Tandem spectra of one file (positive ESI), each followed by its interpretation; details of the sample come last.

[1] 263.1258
big peaks (40-100%): m/z 99.0442 [C5H7O2+] / 189.0910 [C12H13O2+ (loss of CH7NaO2)] / 205.1224 [C13H17O2+ (loss of H3NaO2)] / 207.1000 [C10H16NaO3+ (loss of C3H4O)] / 247.1329
mid-size peaks (10-40%): m/z 85.0649 [C5H9O+] / 93.0701 [C7H9+] / 109.0649 [C7H9O+] / 119.0857 [C9H11+] / 121.1013 / 123.0804 / 125.0599 [C7H9O2+] / 159.1172 [C12H15+] / 161.0962 [C11H13O+] / 165.0914 [C10H13O2+ (loss of C3H7NaO2)] / 173.0596 / 187.1117 [C13H15O+ (loss of H5NaO3)] / 229.1225
Interpretation: Composition C13H20NaO4+; not identified further. This ion alone may not settle the call. Estimated probability 0.91. Eluted at 2.3 min.

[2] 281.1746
big peaks (40-100%): m/z 71.0495 [C4H7O+] / 81.0702 [C6H9+] / 93.0699 [C7H9+] / 95.0856 [C7H11+] / 99.0442 [C5H7O2+] / 107.0856 [C8H11+] / 109.0649 [C7H9O+] / 123.0806 / 125.0963 / 135.0806 / 263.1636 / 281.1727 [precursor]
mid-size peaks (10-40%): m/z 109.1014 [C8H13+] / 111.0805 [C7H11O+] / 119.0857 [C9H11+] / 121.1013 / 127.1119 [C8H15O+] / 137.0963 [C9H13O+]
Interpretation: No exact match. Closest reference: Jasmonic acid, CCC=CCC1C(=O)CCC1CC(=O)O ([M+H]+ 211.1329), shifted by +70.0419 (+C4H6O). Likely C16H24O4, observed as [M+H]+. The scaffold is a hypothesis. Eluted at 3.7 min.

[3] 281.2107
big peaks (40-100%): m/z 69.0703 [C5H9+] / 81.0701 [C6H9+] / 93.0701 [C7H9+] / 95.0856 [C7H11+] / 99.0441 [C5H7O2+] / 99.0805 [C6H11O+] / 107.0857 [C8H11+] / 109.0651 [C7H9O+] / 109.1013 [C8H13+] / 111.0805 [C7H11O+] / 121.1012 / 123.0805 / 125.0963 / 133.1015 / 135.1167 [C10H15+] / 137.0963 [C9H13O+] / 263.1642 / 263.2005 [C17H27O2+ (loss of H2O)]
Interpretation: C17H29O3+; most likely C17H28O3 as [M+H]+. No structure assigned. Estimated probability 0.84. Eluted at 4.1 min.

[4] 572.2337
big peaks (40-100%): m/z 167.0706 [C9H11O3+] / 181.0498 [C9H9O4+]
mid-size peaks (10-40%): m/z 193.0862 [C11H13O3+]
small peaks (0-10%): m/z 81.0338 / 140.0469 / 151.0392 / 155.0704 / 161.0600 / 163.0757 [C10H11O2+] / 177.0912 / 182.0531 / 199.0602 [C9H11O5+] / 225.0759 / 325.0921 [C15H17O8+] / 343.1031 [C15H19O9+] / 355.1545 / 387.1806 / 405.1913 [C22H29O7+]
Interpretation: C26H38NO13+; most likely C26H34O13 as [M+NH4]+. No structure assigned. Estimated probability 0.93. Eluted at 2.6 min.

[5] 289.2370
big peaks (40-100%): m/z 69.0702 [C5H9+] / 81.0701 [C6H9+] / 83.0857 [C6H11+] / 95.0856 [C7H11+] / 97.1012 [C7H13+] / 109.1013 [C8H13+] / 133.1013 / 147.1169 [C11H15+] / 217.1953 [C16H25+ (loss of H8O4)] / 235.2056 [C16H27O+ (loss of 3 H2O)]
mid-size peaks (10-40%): m/z 55.0548 [C4H7+] / 57.0704 [C4H9+] / 93.0699 [C7H9+] / 111.1169 [C8H15+] / 119.0856 [C9H11+] / 121.1011 / 135.1168 [C10H15+] / 161.1329
Interpretation: C16H33O4+; most likely C16H32O4 as [M+H]+. No structure assigned. Estimated probability 0.98. Eluted at 4.5 min.

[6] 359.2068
big peaks (40-100%): m/z 83.0858 [C6H11+] / 111.0806 [C7H11O+] / 143.0704 [C7H11O3+]
mid-size peaks (10-40%): m/z 55.0548 [C4H7+] / 69.0703 [C5H9+] / 71.0496 [C4H7O+] / 93.0701 [C7H9+] / 95.0857 [C7H11+] / 97.0650 [C6H9O+] / 97.1013 [C7H13+] / 99.0442 [C5H7O2+] / 101.0599 [C5H9O2+] / 107.0857 [C8H11+] / 123.0807 / 125.0963 / 129.0912 [C7H13O2+] / 175.0970 [C8H15O4+] / 231.1227 [C11H19O5+]
Interpretation: Tentative composition C18H31O7+. Estimated probability 0.57. Eluted at 3.3 min.

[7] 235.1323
big peaks (40-100%): m/z 199.1120 [C14H15O+ (loss of 2 H2O)]
mid-size peaks (10-40%): m/z 69.0340 [C4H5O+] / 95.0493 [C6H7O+] / 99.0442 / 107.0857 [C8H11+] / 109.0650 [C7H9O+] / 119.0858 [C9H11+] / 125.0963 / 131.0859 [C10H11+] / 135.0804 / 153.0913 [C9H13O2+ (loss of C5H6O)] / 159.0806 [C11H11O+ (loss of C3H8O2)] / 171.1169 [C13H15+ (loss of CH2O2 + H2O)] / 175.1120 [C12H15O+ (loss of C2H4O2)] / 181.1013 [C14H13+ (loss of 3 H2O)] / 189.1272 [C13H17O+ (loss of CH2O2)] / 217.1230 [C14H17O2+ (loss of H2O)] / 235.1321 [precursor]
Interpretation: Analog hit: Rupestonic acid | C=C(C(=O)O)C1CCC(C)C2CC(=O)C(C)=C2C1 | [M+H]+ | delta -14.0157 | -CH2. Ion C14H19O3+, neutral C14H18O3. The scaffold is a hypothesis. Eluted at 2.1 min.

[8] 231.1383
big peaks (40-100%): m/z 173.0963 [C12H13O+ (loss of C3H6O)]
mid-size peaks (10-40%): m/z 213.1276 [C15H17O+ (loss of H2O)] / 231.1387 [precursor]
small peaks (0-10%): m/z 67.0547 / 69.0703 / 81.0701 / 83.0858 [C6H11+] / 85.0649 / 93.0699 / 95.0854 / 97.0651 / 121.0651 / 145.1011 / 149.1324 [C11H17+ (loss of C4H2O2)] / 161.0964 / 167.1432 / 171.0809 / 174.0998
Interpretation: Composition C15H19O2+; not identified further. Estimated probability 1.00. Eluted at 3.9 min.

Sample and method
Sample origin: Homo sapiens
Instrument: Q Exactive
Study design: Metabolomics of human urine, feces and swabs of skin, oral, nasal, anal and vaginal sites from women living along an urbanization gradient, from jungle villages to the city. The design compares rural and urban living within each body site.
Extract: ethanol-water (9:1)
Method: C18 positive ESI, Q Exactive
Material: vagina
Clinical group: healthy
Study: Amerindians UrbanizationGradient
